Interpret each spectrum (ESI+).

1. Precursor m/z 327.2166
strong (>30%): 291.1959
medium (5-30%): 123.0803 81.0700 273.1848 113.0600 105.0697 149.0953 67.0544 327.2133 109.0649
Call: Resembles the [M+H-H2O]+ spectrum of FA 18:2;O3 (m/z 311.2217); the precursor differs by +O. That gives C18H31O5+. The scaffold is a hypothesis. Observed at 3.8 min.
Fragment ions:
- 327.2133: C18H31O5+ precursor
- 291.1959: C18H27O3+ (2 H2O lost)
- 273.1848: C18H25O2+ (3 H2O lost)
- 149.0953: C10H13O+ (C8H18O4 lost)
- 123.0803: C8H11O+
- 113.0600: C6H9O2+
- 109.0649: C7H9O+
- 105.0697: C8H9+
- 81.0700: C6H9+
- 67.0544: C5H7+

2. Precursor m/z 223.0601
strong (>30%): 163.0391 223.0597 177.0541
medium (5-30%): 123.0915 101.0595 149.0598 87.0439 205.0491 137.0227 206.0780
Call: The ion is C11H11O5+. (p = 1.00). Observed at 0.5 min.
Fragment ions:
- 223.0597: C11H11O5+ precursor
- 205.0491: C11H9O4+ (H2O lost)
- 177.0541: C10H9O3+ (CH2O2 lost)
- 163.0391: C9H7O3+ (C2H4O2 lost)
- 149.0598: C9H9O2+ (C2H2O3 lost)
- 137.0227: C7H5O3+ (C4H6O2 lost)
- 87.0439: C4H7O2+ (C7H4O3 lost)

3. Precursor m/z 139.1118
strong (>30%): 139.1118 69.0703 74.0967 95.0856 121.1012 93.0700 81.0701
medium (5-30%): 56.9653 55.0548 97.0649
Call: The ion is C9H15O+. (p = 1.00). Observed at 3.7 min.
Structure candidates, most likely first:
- Trans,cis-2,6-Nonadienal, CCC=CCCC=CC=O as [M+H]+ 10%
- 4-Hydroxynonenal, CCCCCC(O)C=CC=O as [M+H-H2O]+ 5%
- 2-prop-2-enylcyclohexan-1-one, C=CCC1CCCCC1=O as [M+H]+ 3%
- other 82%
Fragment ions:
- 139.1118: C9H15O+ precursor
- 121.1012: C9H13+ (H2O lost)
- 97.0649: C6H9O+ (C3H6 lost)
- 95.0856: C7H11+ (C2H4O lost)
- 93.0700: C7H9+ (C2H6O lost)
- 81.0701: C6H9+ (C3H6O lost)
- 69.0703: C5H9+ (C4H6O lost)
- 55.0548: C4H7+ (C5H8O lost)

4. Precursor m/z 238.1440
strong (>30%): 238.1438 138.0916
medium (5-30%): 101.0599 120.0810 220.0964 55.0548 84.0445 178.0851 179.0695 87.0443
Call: The ion is C13H20NO3+. (p = 0.99). Observed at 0.5 min.
Structure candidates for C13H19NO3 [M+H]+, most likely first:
- 7-Angelylretronecine, CC=C(C)C(=O)OC1CCN2CC=C(CO)C12 38%
- CC=C(C)C(=O)OCC1=CCN2CCC(O)C12 7%
- CC=C(C)C(=O)OCC1=CCN2CC(O)CC12 6%
- CC=C(C)C(=O)OC1CC2C(CO)=CCN2C1 5%
- other 44%
Fragment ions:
- 238.1438: C13H20NO3+ precursor
- 179.0695: C10H11O3+ (C3H9N lost)
- 138.0916: C8H12NO+ (C5H8O2 lost)
- 120.0810: C8H10N+ (C5H10O3 lost)
- 101.0599: C5H9O2+ (C8H11NO lost)
- 87.0443: C4H7O2+ (C9H13NO lost)
- 84.0445: C4H6NO+ (C9H14O2 lost)
- 55.0548: C4H7+ (C9H13NO3 lost)

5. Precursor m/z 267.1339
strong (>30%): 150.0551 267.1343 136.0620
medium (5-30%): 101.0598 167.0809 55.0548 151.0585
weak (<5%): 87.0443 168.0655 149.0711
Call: The ion is C13H19N2O4+. This ion alone may not settle the call. (p = 0.97). Observed at 0.4 min.
Fragment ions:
- 267.1343: C13H19N2O4+ precursor
- 168.0655: C8H10NO3+ (C5H9NO lost)
- 167.0809: C8H11N2O2+ (C5H8O2 lost)
- 150.0551: C8H8NO2+ (C5H11NO2 lost)
- 149.0711: C8H9N2O+ (C5H10O3 lost)
- 101.0598: C5H9O2+ (C8H10N2O2 lost)
- 87.0443: C4H7O2+ (C9H12N2O2 lost)
- 55.0548: C4H7+

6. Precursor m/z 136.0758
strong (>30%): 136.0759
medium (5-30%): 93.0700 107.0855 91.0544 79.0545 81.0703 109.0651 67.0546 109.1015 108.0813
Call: The ion is C8H10NO+. (p = 1.00). Observed at 2.8 min.
Fragment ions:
- 136.0759: C8H10NO+ precursor
- 109.0651: C7H9O+ (HCN lost)
- 108.0813: C7H10N+ (CO lost)
- 93.0700: C7H9+ (HNCO lost)
- 91.0544: C7H7+ (CH3NO lost)
- 81.0703: C6H9+ (C2HNO lost)
- 79.0545: C6H7+ (C2H3NO lost)
- 67.0546: C5H7+ (C3H3NO lost)

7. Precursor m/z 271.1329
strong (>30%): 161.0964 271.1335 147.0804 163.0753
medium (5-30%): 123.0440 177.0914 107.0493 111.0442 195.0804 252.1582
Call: The ion is C17H19O3+. (p = 1.00). Observed at 3.5 min.
Fragment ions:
- 271.1335: C17H19O3+ precursor
- 195.0804: C14H11O+ (C3H8O2 lost)
- 177.0914: C11H13O2+ (C6H6O lost)
- 163.0753: C10H11O2+ (C7H8O lost)
- 161.0964: C11H13O+ (C6H6O2 lost)
- 147.0804: C10H11O+ (C7H8O2 lost)
- 123.0440: C7H7O2+ (C10H12O lost)
- 111.0442: C6H7O2+ (C11H12O lost)
- 107.0493: C7H7O+ (C10H12O2 lost)

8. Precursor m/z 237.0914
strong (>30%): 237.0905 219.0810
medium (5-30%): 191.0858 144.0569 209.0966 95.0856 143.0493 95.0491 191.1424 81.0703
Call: The ion is C16H13O2+. Likely class: Naphthalenes. (p = 1.00). Observed at 3.2 min.
Fragment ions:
- 237.0905: C16H13O2+ precursor
- 219.0810: C16H11O+ (H2O lost)
- 209.0966: C15H13O+ (CO lost)
- 191.0858: C15H11+ (CH2O2 lost)
- 144.0569: C10H8O+•
- 143.0493: C10H7O+ (C6H6O lost)
- 95.0491: C6H7O+ (C10H6O lost)

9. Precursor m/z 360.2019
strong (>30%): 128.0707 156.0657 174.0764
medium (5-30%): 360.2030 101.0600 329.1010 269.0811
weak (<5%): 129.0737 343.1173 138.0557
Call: The ion is C17H30NO7+. Likely class: Carboxylic acids and derivatives. (p = 0.97). Observed at 2.7 min.
Fragment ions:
- 360.2030: C17H30NO7+ precursor
- 174.0764: C7H12NO4+ (C10H18O3 lost)
- 156.0657: C7H10NO3+
- 138.0557: C7H8NO2+
- 128.0707: C6H10NO2+
- 101.0600: C5H9O2+

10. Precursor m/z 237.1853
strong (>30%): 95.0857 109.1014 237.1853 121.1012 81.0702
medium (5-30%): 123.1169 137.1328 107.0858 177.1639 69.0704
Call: The ion is C15H25O2+. (p = 1.00). Observed at 3.1 min.
Fragment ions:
- 237.1853: C15H25O2+ precursor
- 177.1639: C13H21+ (C2H4O2 lost)
- 137.1328: C10H17+ (C5H8O2 lost)
- 123.1169: C9H15+ (C6H10O2 lost)
- 121.1012: C9H13+ (C6H12O2 lost)
- 109.1014: C8H13+ (C7H12O2 lost)
- 107.0858: C8H11+ (C7H14O2 lost)
- 95.0857: C7H11+ (C8H14O2 lost)
- 81.0702: C6H9+ (C9H16O2 lost)
- 69.0704: C5H9+ (C10H16O2 lost)

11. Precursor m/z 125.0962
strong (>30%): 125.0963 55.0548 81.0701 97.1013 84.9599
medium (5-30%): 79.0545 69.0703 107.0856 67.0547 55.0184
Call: The ion is C8H13O+. (p = 1.00). Observed at 3.2 min.
Fragment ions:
- 125.0963: C8H13O+ precursor
- 107.0856: C8H11+ (H2O lost)
- 97.1013: C7H13+ (CO lost)
- 81.0701: C6H9+ (C2H4O lost)
- 79.0545: C6H7+ (C2H6O lost)
- 69.0703: C5H9+ (C3H4O lost)
- 67.0547: C5H7+ (C3H6O lost)
- 55.0548: C4H7+ (C4H6O lost)
- 55.0184: C3H3O+ (C5H10 lost)

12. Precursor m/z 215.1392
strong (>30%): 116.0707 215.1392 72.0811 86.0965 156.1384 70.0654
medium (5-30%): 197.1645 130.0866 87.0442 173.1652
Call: C10H19N2O3+; most likely C10H18N2O3 as [M+H]+. No structure assigned. Likely class: Carboxylic acids and derivatives. (p = 0.97). Observed at 0.4 min.
Fragment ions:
- 215.1392: C10H19N2O3+ precursor
- 156.1384: C9H18NO+ (CHNO2 lost)
- 130.0866: C6H12NO2+ (C4H7NO lost)
- 116.0707: C5H10NO2+ (C5H9NO lost)
- 87.0442: C4H7O2+ (C6H12N2O lost)
- 86.0965: C5H12N+ (C5H7NO3 lost)
- 72.0811: C4H10N+ (C6H9NO3 lost)
- 70.0654: C4H8N+ (C6H11NO3 lost)

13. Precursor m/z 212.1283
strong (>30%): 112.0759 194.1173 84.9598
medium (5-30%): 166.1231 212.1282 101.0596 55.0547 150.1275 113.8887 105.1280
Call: The ion is C11H18NO3+. (p = 1.00). Observed at 2.2 min.
Fragment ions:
- 212.1282: C11H18NO3+ precursor
- 194.1173: C11H16NO2+ (H2O lost)
- 166.1231: C10H16NO+ (CH2O2 lost)
- 150.1275: C10H16N+ (CH2O3 lost)
- 112.0759: C6H10NO+ (C5H8O2 lost)
- 101.0596: C5H9O2+ (C6H9NO lost)
- 55.0547: C4H7+ (C7H11NO3 lost)

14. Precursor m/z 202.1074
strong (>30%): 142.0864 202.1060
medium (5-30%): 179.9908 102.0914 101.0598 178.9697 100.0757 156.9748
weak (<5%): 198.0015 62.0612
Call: C9H16NO4+; most likely C9H15NO4 as [M+H]+. No structure assigned. (p = 0.93). Observed at 0.3 min.
Fragment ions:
- 202.1060: C9H16NO4+ precursor
- 142.0864: C7H12NO2+ (C2H4O2 lost)
- 102.0914: C5H12NO+ (C4H4O3 lost)
- 101.0598: C5H9O2+ (C4H7NO2 lost)
- 100.0757: C5H10NO+ (C4H6O3 lost)

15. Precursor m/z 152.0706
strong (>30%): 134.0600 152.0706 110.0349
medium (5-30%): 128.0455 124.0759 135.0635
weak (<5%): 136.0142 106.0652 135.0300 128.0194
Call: The ion is C8H10NO2+. (p = 1.00). Observed at 0.3 min.
Structure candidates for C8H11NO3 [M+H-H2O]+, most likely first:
- pyridoxine, Cc1ncc(CO)c(CO)c1O 30%
- other 70%
Fragment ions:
- 152.0706: C8H10NO2+ precursor
- 134.0600: C8H8NO+ (H2O lost)
- 124.0759: C7H10NO+ (CO lost)
- 106.0652: C7H8N+ (CH2O2 lost)

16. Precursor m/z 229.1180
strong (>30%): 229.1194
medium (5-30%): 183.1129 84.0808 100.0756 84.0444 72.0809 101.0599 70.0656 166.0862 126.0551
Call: The ion is C10H17N2O4+. Likely class: Carboxylic acids and derivatives. (p = 0.97). Observed at 0.4 min.
Fragment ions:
- 229.1194: C10H17N2O4+ precursor
- 183.1129: C9H15N2O2+ (CH2O2 lost)
- 166.0862: C9H12NO2+ (CH5NO2 lost)
- 126.0551: C6H8NO2+ (C4H9NO2 lost)
- 101.0599: C5H9O2+ (C5H8N2O2 lost)
- 100.0756: C5H10NO+ (C5H7NO3 lost)
- 84.0808: C5H10N+ (C5H7NO4 lost)
- 84.0444: C4H6NO+ (C6H11NO3 lost)
- 72.0809: C4H10N+ (C6H7NO4 lost)
- 70.0656: C4H8N+ (C6H9NO4 lost)

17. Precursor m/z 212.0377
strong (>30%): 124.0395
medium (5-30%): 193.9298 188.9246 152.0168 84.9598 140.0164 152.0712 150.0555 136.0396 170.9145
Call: Ion formula probably C9H10NO3S+. (p = 0.65). Observed at 0.6 min.
Fragment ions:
- 152.0712: C8H10NO2+ (COS lost)
- 152.0168: C7H6NOS+ (C2H4O2 lost)
- 150.0555: C8H8NO2+ (CH2OS lost)
- 140.0164: C6H6NOS+ (C3H4O2 lost)
- 136.0396: C7H6NO2+ (C2H4OS lost)
- 124.0395: C6H6NO2+ (C3H4OS lost)

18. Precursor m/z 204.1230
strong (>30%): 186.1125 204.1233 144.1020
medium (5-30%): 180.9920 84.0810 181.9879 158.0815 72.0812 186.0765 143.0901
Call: The ion is C9H18NO4+. (p = 0.99). Observed at 0.3 min.
Fragment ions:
- 204.1233: C9H18NO4+ precursor
- 186.1125: C9H16NO3+ (H2O lost)
- 158.0815: C7H12NO3+ (C2H6O lost)
- 144.1020: C7H14NO2+ (C2H4O2 lost)
- 84.0810: C5H10N+ (C4H8O4 lost)
- 72.0812: C4H10N+ (C5H8O4 lost)

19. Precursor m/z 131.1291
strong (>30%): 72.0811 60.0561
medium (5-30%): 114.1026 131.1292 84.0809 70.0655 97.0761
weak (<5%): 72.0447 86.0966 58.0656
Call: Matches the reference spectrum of Agmatine. Formula C5H14N4, ion [M+H]+, structure N(CCCCN)C(=N)N. Class: Organonitrogen compounds. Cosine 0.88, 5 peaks. Observed at 0.3 min.
Fragment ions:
- 131.1292: C5H15N4+ precursor
- 114.1026: C5H12N3+ (NH3 lost)
- 72.0811: C4H10N+ (CH5N3 lost)

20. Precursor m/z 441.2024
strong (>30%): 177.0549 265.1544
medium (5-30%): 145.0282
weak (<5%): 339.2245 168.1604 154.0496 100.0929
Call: Diferuloyl putrescine, COc1cc(C=CC(=O)NCCCCNC(=O)C=Cc2ccc(O)c(OC)c2)ccc1O; C24H28N2O6, [M+H]+. No standard was run. (p = 0.93). Observed at 3.7 min.
Structure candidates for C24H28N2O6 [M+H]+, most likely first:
- Diferuloyl putrescine, COc1cc(C=CC(=O)NCCCCNC(=O)C=Cc2ccc(O)c(OC)c2)ccc1O 93%
- other 7%
Fragment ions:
- 265.1544: C14H21N2O3+ (C10H8O3 lost)
- 177.0549: C10H9O3+ feruloyl acylium
- 145.0282: C9H5O2+

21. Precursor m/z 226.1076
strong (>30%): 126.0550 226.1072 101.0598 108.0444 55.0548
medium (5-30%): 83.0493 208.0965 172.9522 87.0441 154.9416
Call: C11H16NO4+; most likely C11H15NO4 as [M+H]+. No structure assigned. (p = 0.85). Observed at 0.4 min.
Fragment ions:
- 226.1072: C11H16NO4+ precursor
- 208.0965: C11H14NO3+ (H2O lost)
- 126.0550: C6H8NO2+ (C5H8O2 lost)
- 108.0444: C6H6NO+ (C5H10O3 lost)
- 101.0598: C5H9O2+ (C6H7NO2 lost)
- 87.0441: C4H7O2+ (C7H9NO2 lost)
- 83.0493: C5H7O+ (C6H9NO3 lost)
- 55.0548: C4H7+ (C7H9NO4 lost)

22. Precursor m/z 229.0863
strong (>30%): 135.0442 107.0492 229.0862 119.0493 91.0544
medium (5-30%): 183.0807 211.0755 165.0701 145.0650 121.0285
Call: The ion is C14H13O3+. Likely class: Stilbenes. (p = 1.00). Observed at 2.9 min.
Fragment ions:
- 229.0862: C14H13O3+ precursor
- 211.0755: C14H11O2+ (H2O lost)
- 183.0807: C13H11O+ (CH2O2 lost)
- 165.0701: C13H9+ (CH2O2 + H2O lost)
- 145.0650: C10H9O+ (C4H4O2 lost)
- 135.0442: C8H7O2+ (C6H6O lost)
- 121.0285: C7H5O2+ (C7H8O lost)
- 119.0493: C8H7O+ (C6H6O2 lost)
- 107.0492: C7H7O+ (C7H6O2 lost)
- 91.0544: C7H7+ (C7H6O3 lost)

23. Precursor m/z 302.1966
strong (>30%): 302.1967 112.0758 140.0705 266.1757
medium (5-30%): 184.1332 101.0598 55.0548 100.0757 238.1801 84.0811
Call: The ion is C15H28NO5+. Likely class: Fatty Acyls. (p = 1.00). Observed at 2.6 min.
Fragment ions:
- 302.1967: C15H28NO5+ precursor
- 266.1757: C15H24NO3+ (2 H2O lost)
- 238.1801: C14H24NO2+ (CH2O2 + H2O lost)
- 184.1332: C10H18NO2+ (C5H10O3 lost)
- 140.0705: C7H10NO2+ (C8H18O3 lost)
- 112.0758: C6H10NO+ (C9H18O4 lost)
- 101.0598: C5H9O2+
- 100.0757: C5H10NO+
- 84.0811: C5H10N+
- 55.0548: C4H7+

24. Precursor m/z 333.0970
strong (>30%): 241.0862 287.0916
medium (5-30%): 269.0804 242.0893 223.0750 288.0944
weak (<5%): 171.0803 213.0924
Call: C17H17O7+; most likely C17H16O7 as [M+H]+. No structure assigned. (p = 0.96). Observed at 2.6 min.
Fragment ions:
- 287.0916: C16H15O5+ (CH2O2 lost)
- 269.0804: C16H13O4+ (CH2O2 + H2O lost)
- 241.0862: C15H13O3+ (C2H4O4 lost)
- 223.0750: C15H11O2+ (C2H6O5 lost)
- 171.0803: C12H11O+ (C5H6O6 lost)

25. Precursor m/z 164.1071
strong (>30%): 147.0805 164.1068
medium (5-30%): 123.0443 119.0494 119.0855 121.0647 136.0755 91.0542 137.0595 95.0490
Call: The ion is C10H14NO+. (p = 0.99). Observed at 0.5 min.
Fragment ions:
- 164.1068: C10H14NO+ precursor
- 147.0805: C10H11O+ (NH3 lost)
- 136.0755: C8H10NO+ (C2H4 lost)
- 121.0647: C8H9O+ (C2H5N lost)
- 119.0855: C9H11+ (CH3NO lost)
- 119.0494: C8H7O+ (C2H7N lost)
- 95.0490: C6H7O+ (C4H7N lost)
- 91.0542: C7H7+ (C3H7NO lost)

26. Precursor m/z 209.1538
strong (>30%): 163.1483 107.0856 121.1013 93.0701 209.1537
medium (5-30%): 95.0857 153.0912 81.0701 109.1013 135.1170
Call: The ion is C13H21O2+. (p = 1.00). Observed at 3.0 min.
Fragment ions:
- 209.1537: C13H21O2+ precursor
- 163.1483: C12H19+ (CH2O2 lost)
- 153.0912: C9H13O2+ (C4H8 lost)
- 135.1170: C10H15+ (C3H6O2 lost)
- 121.1013: C9H13+ (C4H8O2 lost)
- 109.1013: C8H13+ (C5H8O2 lost)
- 107.0856: C8H11+ (C5H10O2 lost)
- 95.0857: C7H11+ (C6H10O2 lost)
- 93.0701: C7H9+ (C6H12O2 lost)
- 81.0701: C6H9+ (C7H12O2 lost)

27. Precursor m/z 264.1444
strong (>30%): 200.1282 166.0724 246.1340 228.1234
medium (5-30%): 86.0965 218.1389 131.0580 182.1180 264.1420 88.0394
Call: C11H22NO6+; most likely C11H21NO6 as [M+H]+. No structure assigned. (p = 0.94). Observed at 0.4 min.
Structure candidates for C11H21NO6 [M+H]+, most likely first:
- CC(C)CC(NCC(=O)C(O)C(O)CO)C(=O)O 19%
- CC(C)CC(NCC1(O)OCC(O)C1O)C(=O)O (in silico) 6%
- other 75%
Fragment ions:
- 264.1420: C11H22NO6+ precursor
- 246.1340: C11H20NO5+ (H2O lost)
- 228.1234: C11H18NO4+ (2 H2O lost)
- 218.1389: C10H20NO4+ (CH2O2 lost)
- 200.1282: C10H18NO3+ (CH2O2 + H2O lost)
- 182.1180: C10H16NO2+ (CH6O4 lost)
- 88.0394: C3H6NO2+ (C8H16O4 lost)
- 86.0965: C5H12N+ (C6H10O6 lost)

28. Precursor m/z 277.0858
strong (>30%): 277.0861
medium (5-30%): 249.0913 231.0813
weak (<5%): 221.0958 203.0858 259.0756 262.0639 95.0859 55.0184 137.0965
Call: The ion is C18H13O3+. (p = 0.99). Observed at 3.4 min.
Fragment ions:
- 277.0861: C18H13O3+ precursor
- 259.0756: C18H11O2+ (H2O lost)
- 249.0913: C17H13O2+ (CO lost)
- 231.0813: C17H11O+ (CH2O2 lost)
- 221.0958: C16H13O+ (C2O2 lost)
- 203.0858: C16H11+ (C2H2O3 lost)
- 55.0184: C3H3O+

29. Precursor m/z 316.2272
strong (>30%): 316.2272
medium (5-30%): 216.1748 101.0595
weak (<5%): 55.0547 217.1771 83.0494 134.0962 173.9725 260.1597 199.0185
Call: The ion is C20H30NO2+. (p = 0.99). Observed at 3.8 min.
Fragment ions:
- 316.2272: C20H30NO2+ precursor
- 216.1748: C15H22N+ (C5H8O2 lost)
- 134.0962: C9H12N+ (C11H18O2 lost)
- 101.0595: C5H9O2+
- 83.0494: C5H7O+
- 55.0547: C4H7+

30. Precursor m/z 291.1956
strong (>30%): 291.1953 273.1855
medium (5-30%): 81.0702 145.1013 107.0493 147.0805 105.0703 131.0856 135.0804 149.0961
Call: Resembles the [M+H-H2O]+ spectrum of FA 18:3;O2 (m/z 293.2111); the precursor differs by -H2. That gives C18H27O3+. The link is tentative. Observed at 3.6 min.
Fragment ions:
- 291.1953: C18H27O3+ precursor
- 273.1855: C18H25O2+ (H2O lost)
- 149.0961: C10H13O+ (C8H14O2 lost)
- 147.0805: C10H11O+ (C8H16O2 lost)
- 145.1013: C11H13+ (C7H14O3 lost)
- 135.0804: C9H11O+ (C9H16O2 lost)
- 131.0856: C10H11+ (C8H16O3 lost)
- 107.0493: C7H7O+ (C11H20O2 lost)
- 105.0703: C8H9+ (C10H18O3 lost)
- 81.0702: C6H9+

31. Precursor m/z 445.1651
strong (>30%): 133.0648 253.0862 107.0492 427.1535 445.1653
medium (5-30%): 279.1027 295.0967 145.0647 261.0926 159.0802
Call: C27H25O6+; most likely C27H24O6 as [M+H]+. No structure assigned. (p = 0.96). Observed at 4.2 min.
Fragment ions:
- 445.1653: C27H25O6+ precursor
- 427.1535: C27H23O5+ (H2O lost)
- 295.0967: C18H15O4+ (C9H10O2 lost)
- 279.1027: C18H15O3+ (C9H10O3 lost)
- 253.0862: C16H13O3+ (C11H12O3 lost)
- 159.0802: C11H11O+
- 145.0647: C10H9O+
- 133.0648: C9H9O+
- 107.0492: C7H7O+

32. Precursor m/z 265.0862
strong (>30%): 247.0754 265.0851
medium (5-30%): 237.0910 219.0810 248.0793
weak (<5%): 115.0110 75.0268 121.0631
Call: The ion is C17H13O3+. (p = 1.00). Observed at 3.2 min.
Fragment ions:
- 265.0851: C17H13O3+ precursor
- 247.0754: C17H11O2+ (H2O lost)
- 237.0910: C16H13O2+ (CO lost)
- 219.0810: C16H11O+ (CH2O2 lost)

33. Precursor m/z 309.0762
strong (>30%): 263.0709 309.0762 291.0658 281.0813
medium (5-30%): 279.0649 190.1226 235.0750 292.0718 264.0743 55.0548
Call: The ion is C18H13O5+. (p = 1.00). Observed at 2.6 min.
Fragment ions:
- 309.0762: C18H13O5+ precursor
- 291.0658: C18H11O4+ (H2O lost)
- 281.0813: C17H13O4+ (CO lost)
- 279.0649: C17H11O4+ (CH2O lost)
- 263.0709: C17H11O3+ (CH2O2 lost)
- 235.0750: C16H11O2+ (C2H2O3 lost)

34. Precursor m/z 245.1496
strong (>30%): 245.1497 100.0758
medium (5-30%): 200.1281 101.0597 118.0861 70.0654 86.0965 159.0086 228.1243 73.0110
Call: The ion is C11H21N2O4+. Likely class: Carboxylic acids and derivatives. (p = 1.00). Observed at 0.5 min.
Fragment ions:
- 245.1497: C11H21N2O4+ precursor
- 200.1281: C10H18NO3+ (CH3NO lost)
- 118.0861: C5H12NO2+ (C6H9NO2 lost)
- 101.0597: C5H9O2+ (C6H12N2O2 lost)
- 100.0758: C5H10NO+ (C6H11NO3 lost)
- 86.0965: C5H12N+ (C6H9NO4 lost)
- 70.0654: C4H8N+ (C7H13NO4 lost)

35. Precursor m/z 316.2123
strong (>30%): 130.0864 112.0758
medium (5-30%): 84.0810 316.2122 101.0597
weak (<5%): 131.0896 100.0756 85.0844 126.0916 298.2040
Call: C16H30NO5+; most likely C16H29NO5 as [M+H]+. No structure assigned. (p = 0.73). Observed at 2.8 min.
Fragment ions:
- 316.2122: C16H30NO5+ precursor
- 130.0864: C6H12NO2+ (C10H18O3 lost)
- 112.0758: C6H10NO+
- 101.0597: C5H9O2+
- 84.0810: C5H10N+

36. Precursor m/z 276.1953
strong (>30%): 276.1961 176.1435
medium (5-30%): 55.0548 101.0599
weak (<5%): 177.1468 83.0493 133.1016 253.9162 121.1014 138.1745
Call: The ion is C17H26NO2+. (p = 0.99). Observed at 3.5 min.
Fragment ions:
- 276.1961: C17H26NO2+ precursor
- 176.1435: C12H18N+ (C5H8O2 lost)
- 133.1016: C10H13+ (C7H13NO2 lost)
- 101.0599: C5H9O2+ (C12H17N lost)
- 83.0493: C5H7O+ (C12H19NO lost)
- 55.0548: C4H7+

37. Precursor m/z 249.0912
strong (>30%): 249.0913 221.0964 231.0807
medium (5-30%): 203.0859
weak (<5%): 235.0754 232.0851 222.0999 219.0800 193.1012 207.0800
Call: The ion is C17H13O2+. (p = 1.00). Observed at 3.3 min.
Fragment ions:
- 249.0913: C17H13O2+ precursor
- 235.0754: C16H11O2+ (CH2 lost)
- 231.0807: C17H11O+ (H2O lost)
- 221.0964: C16H13O+ (CO lost)
- 219.0800: C16H11O+ (CH2O lost)
- 207.0800: C15H11O+ (C2H2O lost)
- 203.0859: C16H11+ (CH2O2 lost)
- 193.1012: C15H13+ (C2O2 lost)

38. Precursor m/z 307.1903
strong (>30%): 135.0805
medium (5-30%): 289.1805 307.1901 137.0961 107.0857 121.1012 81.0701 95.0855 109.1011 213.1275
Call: The ion is C18H27O4+. (p = 0.99). Observed at 4.2 min.
Fragment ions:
- 307.1901: C18H27O4+ precursor
- 289.1805: C18H25O3+ (H2O lost)
- 213.1275: C15H17O+ (C3H10O3 lost)
- 137.0961: C9H13O+ (C9H14O3 lost)
- 135.0805: C9H11O+ (C9H16O3 lost)
- 121.1012: C9H13+ (C9H14O4 lost)
- 109.1011: C8H13+ (C10H14O4 lost)
- 107.0857: C8H11+
- 95.0855: C7H11+
- 81.0701: C6H9+

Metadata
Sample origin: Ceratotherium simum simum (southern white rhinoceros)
MS platform: Q Exactive
Health: healthy
Setting: zoo
Material: feces
Method: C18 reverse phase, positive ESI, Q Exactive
Extract: methanol-water (1:1)
Sex: female
Latitude and longitude as deposited: 32.88 N, 117.23 W
Title: SD Zoo - Rhino fecal samples 2019
